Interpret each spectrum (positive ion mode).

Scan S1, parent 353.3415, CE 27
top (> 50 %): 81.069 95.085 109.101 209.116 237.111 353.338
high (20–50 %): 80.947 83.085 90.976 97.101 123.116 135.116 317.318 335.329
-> Ion C23H45O2+, likely [M+H]+ of C23H44O2; structure open. (p = 0.77). RT 8.1 min.
Chance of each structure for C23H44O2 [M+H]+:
  tricosane-2,21-dione, CCC(=O)CCCCCCCCCCCCCCCCCCC(C)=O, p=11%
  something else, p=89%
Fragment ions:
  353.338 precursor
  335.329 C23H43O+
  317.318 C23H41+
  135.116 C10H15+
  123.116 C9H15+
  109.101 C8H13+
  97.101 C7H13+
  95.085 C7H11+
  83.085 C6H11+
  81.069 C6H9+

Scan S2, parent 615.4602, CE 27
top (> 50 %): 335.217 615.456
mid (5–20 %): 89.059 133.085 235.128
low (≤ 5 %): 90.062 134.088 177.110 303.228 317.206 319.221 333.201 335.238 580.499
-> Ion C36H64NaO6+, likely [M+Na]+ of C36H64O6; structure open. Likely class: Fatty Acyls. (p = 0.91). RT 8.1 min.
Fragment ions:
  615.456 precursor
  335.217 C18H32NaO4+
  333.201 C18H30NaO4+
  319.221 C18H32NaO3+
  317.206 C18H30NaO3+
  303.228 C18H32NaO2+
  235.128 C12H20NaO3+

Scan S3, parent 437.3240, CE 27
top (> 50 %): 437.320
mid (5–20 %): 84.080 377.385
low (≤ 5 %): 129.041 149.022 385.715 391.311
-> No confident match or formula. RT 8.1 min.

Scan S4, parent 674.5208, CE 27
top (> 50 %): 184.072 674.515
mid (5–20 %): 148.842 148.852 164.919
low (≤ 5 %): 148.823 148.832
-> No annotation. RT 8.1 min.

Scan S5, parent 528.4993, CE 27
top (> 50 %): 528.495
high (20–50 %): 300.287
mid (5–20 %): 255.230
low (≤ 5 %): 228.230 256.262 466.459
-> Ion formula probably C32H66NO4+. Likely class: Fatty Acyls. (p = 0.53). RT 8.1 min.
Chance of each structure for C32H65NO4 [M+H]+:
  CCCCCCCCCCCCCC(=O)OCCN(CCCCCCCCCCCC)CCOCCO (in silico), p=10%
  something else, p=90%
Fragment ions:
  528.495 precursor
  466.459 C30H60NO2+
  300.287 C18H38NO2+
  256.262 C16H34NO+
  255.230 C16H31O2+
  228.230 C14H30NO+

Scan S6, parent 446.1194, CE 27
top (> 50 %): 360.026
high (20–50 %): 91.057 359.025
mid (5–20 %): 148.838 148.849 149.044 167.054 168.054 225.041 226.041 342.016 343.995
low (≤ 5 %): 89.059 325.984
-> No annotation. RT 8.1 min.

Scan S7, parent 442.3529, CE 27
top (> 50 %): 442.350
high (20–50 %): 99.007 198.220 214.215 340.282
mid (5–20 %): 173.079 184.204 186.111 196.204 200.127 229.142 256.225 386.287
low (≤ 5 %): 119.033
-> Ion formula probably C25H48NO5+. (p = 0.62). RT 8.2 min.
Fragment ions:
  442.350 precursor
  386.287 C21H40NO5+
  340.282 C20H38NO3+
  256.225 C15H30NO2+
  229.142 C12H21O4+
  214.215 C13H28NO+
  200.127 C10H18NO3+
  198.220 C13H28N+
  196.204 C13H26N+
  186.111 C9H16NO3+
  184.204 C12H26N+
  173.079 C8H13O4+
  119.033 C4H7O4+
  99.007 C4H3O3+

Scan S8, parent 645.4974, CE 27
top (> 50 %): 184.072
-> sphingomyelin; SM 30:2;O2; C35H69N2O6P; [M+H]+. RT 8.2 min.
Fragment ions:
  184.072 C5H15NO4P+

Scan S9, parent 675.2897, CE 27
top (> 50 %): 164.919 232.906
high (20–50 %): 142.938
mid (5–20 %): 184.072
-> Unassigned. RT 8.2 min.

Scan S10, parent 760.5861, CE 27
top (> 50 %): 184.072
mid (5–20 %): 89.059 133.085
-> [M+H]+ of PC 34:1, C42H82NO8P (rule-based lipid annotation). Only the total of carbons and double bonds is known. RT 8.2 min.
Fragment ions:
  184.072 C5H15NO4P+

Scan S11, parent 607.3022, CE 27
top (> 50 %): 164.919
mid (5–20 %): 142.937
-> Unknown. RT 8.3 min.

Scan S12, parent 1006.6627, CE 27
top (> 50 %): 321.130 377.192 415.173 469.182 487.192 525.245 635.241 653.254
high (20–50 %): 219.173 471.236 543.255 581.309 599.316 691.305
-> Not annotated. RT 8.3 min.

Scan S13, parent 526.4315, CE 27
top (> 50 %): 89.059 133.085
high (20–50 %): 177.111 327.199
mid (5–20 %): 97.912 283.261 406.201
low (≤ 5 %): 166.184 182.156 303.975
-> Ion C27H60NO8+, likely [M+NH4]+ of C27H56O8; structure open. Likely class: Organooxygen compounds. (p = 0.97). RT 8.4 min.
Chance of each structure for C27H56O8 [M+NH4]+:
  CCCCCCCCCCCCCOCCOCCOCCOCCOCCOCCOCCO, p=19%
  CCCCCCCCCCCC(C)OCCOCCOCCOCCOCCOCCOCCO (in silico), p=10%
  something else, p=71%
Fragment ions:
  327.199 C14H31O8+
  283.261 C18H35O2+

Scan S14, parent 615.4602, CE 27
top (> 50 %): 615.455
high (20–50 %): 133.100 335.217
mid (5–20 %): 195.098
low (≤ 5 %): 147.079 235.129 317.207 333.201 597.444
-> Ion C36H64NaO6+, likely [M+Na]+ of C36H64O6; structure open. Likely class: Fatty Acyls. (p = 0.94). RT 8.4 min.
Chance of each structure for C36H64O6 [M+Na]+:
  CCCCCCCCC=CCCCCCCC(OC(=O)CCCCCCCC=CCCCCCCCC(=O)O)C(=O)O, p=7%
  12-(12-hydroxy-2-oxooctadec-9-enoyl)oxyoctadec-9-enoic acid, CCCCCCC(O)CC=CCCCCCCC(=O)C(=O)OC(CC=CCCCCCCCC(=O)O)CCCCCC, p=4%
  something else, p=89%
Fragment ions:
  615.455 precursor
  597.444 C36H62NaO5+
  335.217 C18H32NaO4+
  333.201 C18H30NaO4+
  317.207 C18H30NaO3+
  235.129 C12H20NaO3+
  195.098 C9H16NaO3+
  147.079 C10H11O+
  133.100 C10H13+

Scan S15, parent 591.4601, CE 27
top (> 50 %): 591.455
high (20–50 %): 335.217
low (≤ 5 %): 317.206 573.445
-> Ion C34H64NaO6+, likely [M+Na]+ of C34H64O6; structure open. Likely class: Fatty Acyls. Another ion of the same compound would help confirm this. (p = 0.91). RT 8.4 min.
Fragment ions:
  591.455 precursor
  573.445 C34H62NaO5+
  335.217 C18H32NaO4+
  317.206 C18H30NaO3+

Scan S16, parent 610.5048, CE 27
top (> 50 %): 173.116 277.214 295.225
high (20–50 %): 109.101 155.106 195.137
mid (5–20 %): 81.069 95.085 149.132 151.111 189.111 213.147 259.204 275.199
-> Ion C36H68NO6+, likely [M+NH4]+ of C36H64O6; structure open. Likely class: Fatty Acyls. (p = 0.96). RT 8.5 min.
Fragment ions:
  295.225 C18H31O3+
  277.214 C18H29O2+
  275.199 C18H27O2+
  259.204 C18H27O+
  213.147 C12H21O3+
  195.137 C12H19O2+
  189.111 C9H17O4+
  173.116 C9H17O3+
  155.106 C9H15O2+
  151.111 C10H15O+
  149.132 C11H17+
  109.101 C8H13+
  95.085 C7H11+
  81.069 C6H9+

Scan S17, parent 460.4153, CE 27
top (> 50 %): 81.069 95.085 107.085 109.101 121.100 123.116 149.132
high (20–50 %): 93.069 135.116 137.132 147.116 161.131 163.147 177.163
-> Ion C30H54NO2+, likely [M+NH4]+ of C30H50O2; structure open. Likely class: Prenol lipids. (p = 0.94). RT 8.5 min.
Chance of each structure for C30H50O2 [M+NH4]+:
  diepoxysqualene, CC(=CCCC=C(C)CCC=C(C)CCC1OC1(C)C)CCC=C(C)CCC1OC1(C)C, p=20%
  CC(=CCCC=C(C)CCC1OC1(C)C)CCC=C(C)CCC=C(C)CCC1OC1(C)C, p=3%
  something else, p=77%
Fragment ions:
  177.163 C13H21+
  163.147 C12H19+
  161.131 C12H17+
  149.132 C11H17+
  147.116 C11H15+
  137.132 C10H17+
  135.116 C10H15+
  123.116 C9H15+
  121.100 C9H13+
  109.101 C8H13+
  107.085 C8H11+
  95.085 C7H11+
  93.069 C7H9+
  81.069 C6H9+

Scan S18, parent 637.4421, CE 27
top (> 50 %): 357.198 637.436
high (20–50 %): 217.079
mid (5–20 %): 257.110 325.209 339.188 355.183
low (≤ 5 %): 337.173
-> Not annotated. RT 8.5 min.

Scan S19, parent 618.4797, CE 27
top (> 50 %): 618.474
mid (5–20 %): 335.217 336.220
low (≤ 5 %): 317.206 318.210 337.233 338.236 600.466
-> Unassigned. RT 8.5 min.

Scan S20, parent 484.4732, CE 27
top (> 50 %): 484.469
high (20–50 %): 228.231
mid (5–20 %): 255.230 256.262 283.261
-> Ion formula probably C30H62NO3+. (p = 0.75). RT 8.5 min.
Fragment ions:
  484.469 precursor
  283.261 C18H35O2+
  256.262 C16H34NO+
  255.230 C16H31O2+
  228.231 C14H30NO+

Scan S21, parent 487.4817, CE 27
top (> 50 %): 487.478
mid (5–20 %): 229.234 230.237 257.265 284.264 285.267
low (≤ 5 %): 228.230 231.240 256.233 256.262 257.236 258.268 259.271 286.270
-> Not annotated. RT 8.5 min.

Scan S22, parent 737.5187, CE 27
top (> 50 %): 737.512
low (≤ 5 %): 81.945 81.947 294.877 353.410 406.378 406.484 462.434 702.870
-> Unknown. RT 8.5 min.

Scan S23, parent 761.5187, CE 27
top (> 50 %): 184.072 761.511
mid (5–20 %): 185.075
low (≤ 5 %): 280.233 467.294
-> No annotation. RT 8.5 min.

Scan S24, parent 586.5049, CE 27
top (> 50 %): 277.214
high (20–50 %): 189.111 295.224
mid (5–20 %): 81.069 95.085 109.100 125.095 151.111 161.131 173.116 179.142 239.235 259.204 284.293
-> Ion C34H68NO6+, likely [M+NH4]+ of C34H64O6; structure open. Likely class: Fatty Acyls. (p = 0.98). RT 8.5 min.
Fragment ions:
  295.224 C18H31O3+
  284.293 C18H38NO+
  277.214 C18H29O2+
  259.204 C18H27O+
  239.235 C16H31O+
  189.111 C9H17O4+
  179.142 C12H19O+
  173.116 C9H17O3+
  161.131 C12H17+
  151.111 C10H15O+
  125.095 C8H13O+
  109.100 C8H13+
  95.085 C7H11+
  81.069 C6H9+

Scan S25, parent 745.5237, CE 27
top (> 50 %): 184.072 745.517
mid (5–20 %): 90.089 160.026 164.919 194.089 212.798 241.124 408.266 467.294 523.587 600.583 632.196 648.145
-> No annotation. RT 8.6 min.

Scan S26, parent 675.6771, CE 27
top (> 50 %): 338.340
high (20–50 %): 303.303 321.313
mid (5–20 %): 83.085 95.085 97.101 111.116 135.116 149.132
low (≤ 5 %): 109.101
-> Ion formula C44H87N2O2+; adduct and structure open. (p = 0.98). RT 8.6 min.
Fragment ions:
  338.340 C22H44NO+
  321.313 C22H41O+
  303.303 C22H39+
  149.132 C11H17+
  135.116 C10H15+
  111.116 C8H15+
  109.101 C8H13+
  97.101 C7H13+
  95.085 C7H11+
  83.085 C6H11+

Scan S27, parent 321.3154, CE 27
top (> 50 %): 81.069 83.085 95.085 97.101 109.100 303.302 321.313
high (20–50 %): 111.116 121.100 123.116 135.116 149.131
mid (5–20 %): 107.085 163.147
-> Ion formula C22H41O+; adduct and structure open. Likely class: Fatty Acyls. Possibly formed in the source. (p = 1.00) Possibly an in-source product of S26. RT 8.6 min.
Fragment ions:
  321.313 precursor
  303.302 C22H39+
  163.147 C12H19+
  149.131 C11H17+
  135.116 C10H15+
  123.116 C9H15+
  121.100 C9H13+
  111.116 C8H15+
  109.100 C8H13+
  107.085 C8H11+
  97.101 C7H13+
  95.085 C7H11+
  83.085 C6H11+
  81.069 C6H9+

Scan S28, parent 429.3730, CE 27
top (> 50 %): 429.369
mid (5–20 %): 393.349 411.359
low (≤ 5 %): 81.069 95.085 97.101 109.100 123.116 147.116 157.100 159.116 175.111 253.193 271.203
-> Ion formula C29H49O2+; adduct and structure open. Likely class: Steroids and steroid derivatives. (p = 1.00). RT 8.6 min.
Fragment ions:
  429.369 precursor
  411.359 C29H47O+
  393.349 C29H45+
  271.203 C19H27O+
  175.111 C12H15O+
  159.116 C12H15+
  157.100 C12H13+
  147.116 C11H15+
  123.116 C9H15+
  109.100 C8H13+
  97.101 C7H13+
  95.085 C7H11+
  81.069 C6H9+

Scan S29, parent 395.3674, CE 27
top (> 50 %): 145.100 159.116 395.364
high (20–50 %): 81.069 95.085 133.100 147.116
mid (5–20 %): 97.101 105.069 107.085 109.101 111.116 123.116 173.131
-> Ion formula probably C29H47+. Likely class: Steroids and steroid derivatives. (p = 0.88). RT 8.7 min.
Fragment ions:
  395.364 precursor
  173.131 C13H17+
  159.116 C12H15+
  147.116 C11H15+
  145.100 C11H13+
  133.100 C10H13+
  123.116 C9H15+
  111.116 C8H15+
  109.101 C8H13+
  107.085 C8H11+
  105.069 C8H9+
  97.101 C7H13+
  95.085 C7H11+
  81.069 C6H9+

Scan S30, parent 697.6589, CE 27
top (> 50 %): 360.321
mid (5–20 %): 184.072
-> Ion formula C44H86N2NaO2+; adduct and structure open. (p = 0.91). RT 8.7 min.
Fragment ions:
  360.321 C22H43NNaO+

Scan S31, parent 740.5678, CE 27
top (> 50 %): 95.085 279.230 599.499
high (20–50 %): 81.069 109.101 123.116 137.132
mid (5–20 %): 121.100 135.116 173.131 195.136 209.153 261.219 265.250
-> Formula only (level 4): ion C42H78NO9+; adduct uncertain. RT 8.7 min.
Fragment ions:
  599.499 C39H67O4+
  279.230 C18H31O2+
  265.250 C18H33O+
  261.219 C18H29O+
  209.153 C13H21O2+
  195.136 C12H19O2+
  173.131 C13H17+
  137.132 C10H17+
  135.116 C10H15+
  123.116 C9H15+
  121.100 C9H13+
  109.101 C8H13+
  95.085 C7H11+
  81.069 C6H9+

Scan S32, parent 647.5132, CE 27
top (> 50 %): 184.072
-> Ion C35H72N2O6P+, likely [M+H]+ of C35H71N2O6P; structure open. Likely class: Sphingolipids. (p = 1.00). RT 8.7 min.
Fragment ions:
  184.072 C5H15NO4P+

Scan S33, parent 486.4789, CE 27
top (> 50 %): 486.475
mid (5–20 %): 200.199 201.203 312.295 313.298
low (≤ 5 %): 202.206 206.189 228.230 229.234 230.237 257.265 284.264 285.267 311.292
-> Not annotated. RT 8.8 min.

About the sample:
Sample origin: Helicoverpa armigera
Instrument: Thermo Fusion Tribrid Orbitrap
Run details: time: late response (48 h); treatment: artificial diet (control); method: positive mode; material: whole larvae; medium: artificial diet; sample source: Late
Project: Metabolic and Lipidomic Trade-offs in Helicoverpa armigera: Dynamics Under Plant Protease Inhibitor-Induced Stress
